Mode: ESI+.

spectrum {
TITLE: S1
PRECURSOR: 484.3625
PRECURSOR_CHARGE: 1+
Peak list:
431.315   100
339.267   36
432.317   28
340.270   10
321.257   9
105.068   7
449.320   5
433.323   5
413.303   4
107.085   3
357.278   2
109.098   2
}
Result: Likely formula C27H46O6 ([M+NH4]+, ion C27H50NO6+). Likely class: Steroids and steroid derivatives. Estimated probability 0.97. It comes off at 18.7 min.
Peak formulas, by exact mass: 321.257: C24H33+; 339.267: C24H35O+; 413.303: C27H41O3+; 431.315: C27H43O4+

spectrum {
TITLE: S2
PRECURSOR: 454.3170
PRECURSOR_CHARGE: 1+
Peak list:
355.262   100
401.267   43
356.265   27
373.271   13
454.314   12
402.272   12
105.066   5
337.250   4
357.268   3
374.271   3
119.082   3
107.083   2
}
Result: Likely formula C25H40O6 ([M+NH4]+, ion C25H44NO6+). Estimated probability 0.98. It comes off at 19.4 min.
Structure candidates for C25H40O6 [M+NH4]+, most likely first: 0.08 CC(CCC(=O)O)C1CCC2C3C(O)CC4CC(OC=O)CCC4(C)C3CC(O)C12C (in silico); 0.06 CC(CC(C(=O)O)C(=O)O)C1CCC2C3CCC4CC(O)CCC4(C)C3CC(O)C12C; 0.86 other
Peak formulas, by exact mass: 355.262: C24H35O2+; 373.271: C24H37O3+; 401.267: C25H37O4+; 454.314: C25H44NO6+ precursor

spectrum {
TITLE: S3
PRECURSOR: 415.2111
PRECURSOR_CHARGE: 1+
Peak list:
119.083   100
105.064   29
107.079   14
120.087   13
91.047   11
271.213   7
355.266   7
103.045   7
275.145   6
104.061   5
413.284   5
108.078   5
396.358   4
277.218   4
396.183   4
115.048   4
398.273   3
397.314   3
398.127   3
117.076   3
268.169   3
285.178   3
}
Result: Composition C22H32NaO6+; not identified further. Estimated probability 0.92. It comes off at 19.5 min.
Peak formulas, by exact mass: 275.145: C20H19O+; 277.218: C18H29O2+

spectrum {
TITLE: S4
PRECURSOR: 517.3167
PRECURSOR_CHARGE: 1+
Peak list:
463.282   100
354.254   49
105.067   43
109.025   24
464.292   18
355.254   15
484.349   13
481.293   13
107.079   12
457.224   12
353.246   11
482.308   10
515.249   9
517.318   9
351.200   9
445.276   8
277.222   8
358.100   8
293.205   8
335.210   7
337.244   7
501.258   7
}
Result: Composition C30H45O7+; not identified further. Estimated probability 0.91. It comes off at 20.3 min.
Structure candidates for C30H44O7 [M+H]+, most likely first: 0.20 Ganoderic acid epsilon, CC(=CC(O)CC(C)C1CC(=O)C2(C)C3=C(C(=O)CC12C)C1(C)CCC(O)C(C)(C)C1CC3O)C(=O)O; 0.03 Resinacein S, CC(CC(=O)C(O)C(C)C(=O)O)C1CC(=O)C2(C)C3=C(C(=O)CC12C)C1(C)CCC(O)C(C)(C)C1CC3; 0.77 other
Peak formulas, by exact mass: 335.210: C16H31O7+; 353.246: C24H33O2+; 445.276: C30H37O3+; 463.282: C30H39O4+; 481.293: C30H41O5+; 517.318: C30H45O7+ precursor

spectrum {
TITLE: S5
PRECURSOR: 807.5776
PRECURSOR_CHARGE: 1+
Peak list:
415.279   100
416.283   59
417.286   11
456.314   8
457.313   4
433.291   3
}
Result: Composition C48H80NaO8+; not identified further. Likely class: Steroids and steroid derivatives. Estimated probability 1.00. It comes off at 20.5 min.
Structure candidates for C24H40O4 [2M+Na]+, most likely first: 0.16 Deoxycholic acid, CC(CCC(=O)O)C1CCC2C3CCC4CC(O)CCC4(C)C3CC(O)C12C; 0.11 ChenoDeoxyCholic acid, CC(CCC(=O)O)C1CCC2C3C(O)CC4CC(O)CCC4(C)C3CCC12C; 0.07 Hyodeoxycholic acid, CC(CCC(=O)O)C1CCC2C3CC(O)C4CC(O)CCC4(C)C3CCC12C; 0.04 CC(CCC(=O)O)C1CCC2C3CCC4CC(O)CCC4(C)C3C(O)CC12C; 0.62 other
Peak formulas, by exact mass: 415.279: C24H40NaO4+; 457.313: C23H46NaO7+

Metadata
Organism: Niallia circulans
Instrument: micrOTOF-Q II
Preparation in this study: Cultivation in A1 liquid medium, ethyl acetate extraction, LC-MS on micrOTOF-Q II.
Study design: Marine bacterial isolates were grown in A1 liquid medium and extracted with ethyl acetate for molecular networking. The runs cover different isolates plus a medium control.
Sample: medium: A1 liquid medium; material: culture extract; extract: ethyl acetate
Title: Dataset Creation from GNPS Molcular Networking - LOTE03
